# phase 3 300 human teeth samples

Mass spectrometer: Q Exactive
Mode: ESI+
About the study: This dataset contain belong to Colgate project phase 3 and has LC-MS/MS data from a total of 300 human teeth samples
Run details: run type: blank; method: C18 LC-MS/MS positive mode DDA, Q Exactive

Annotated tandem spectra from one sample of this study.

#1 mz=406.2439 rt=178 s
> 33 % | 169.0862 [C9H13O3+] / 109.0652 [C7H9O+]
8–33 % | 97.0648 [C6H9O+] / 123.0808 / 101.0598 [C5H9O2+] / 99.0444 [C5H7O2+] / 115.0758 [C6H11O2+] / 139.0758 [C8H11O2+] / 125.0602 [C7H9O2+] / 170.0899 / 74.0965 / 111.0806 [C7H11O+] / 111.0440 [C6H7O2+]
≤ 8 % | 137.0967 [C9H13O+]
What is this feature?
Ion C19H36NO8+, likely [M+NH4]+ of C19H32O8; structure open. (p = 0.96)

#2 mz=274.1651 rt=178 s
> 33 % | 193.1231 [C12H17O2+ (loss of CH7NO3)] / 113.0599 [C6H9O2+ (loss of C7H15NO3)] / 221.1179 [C13H17O3+ (loss of 2 H2O + NH3)] / 111.0806 [C7H11O+ (loss of C6H13NO4)] / 239.1282 [C13H19O4+ (loss of H2O + NH3)] / 111.0443 [C6H7O2+ (loss of C7H17NO3)] / 211.1335 [C12H19O3+ (loss of CH5NO2)] / 101.0600 [C5H9O2+ (loss of C8H15NO3)]
8–33 % | 175.1122 [C12H15O+ (loss of CH9NO4)] / 169.1226 [C10H17O2+ (loss of C3H7NO3)] / 109.0651 [C7H9O+ (loss of C6H15NO4)] / 147.1173 [C11H15+ (loss of C2H9NO5)] / 257.1377 / 183.1017 [C10H15O3+ (loss of C3H9NO2)]
What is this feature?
Composition C13H24NO5+; not identified further. (p = 1.00)

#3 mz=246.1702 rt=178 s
> 33 % | 109.0650 [C7H9O+ (loss of C5H15NO3)] / 169.0862 [C9H13O3+ (loss of C3H11NO)] / 193.1230 [C12H17O2+ (loss of 2 H2O + NH3)]
8–33 % | 123.0807 / 135.0808 [C9H11O+ (loss of C3H13NO3)] / 123.1171 [C9H15+ (loss of C3H9NO4)] / 175.1119 [C12H15O+ (loss of H9NO3)] / 165.1277 [C11H17O+ (loss of CH7NO3)] / 147.1172 [C11H15+ (loss of CH9NO4)] / 107.0858 [C8H11+ (loss of C4H13NO4)] / 211.1325 [C12H19O3+ (loss of H2O + NH3)] / 101.0599 [C5H9O2+ (loss of C7H15NO2)] / 81.0702 [C6H9+ (loss of C6H15NO4)] / 183.1384 [C11H19O2+ (loss of CH5NO2)]
Which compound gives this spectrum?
Ion C12H24NO4+, likely [M+NH4]+ of C12H20O4; structure open. (p = 0.97)
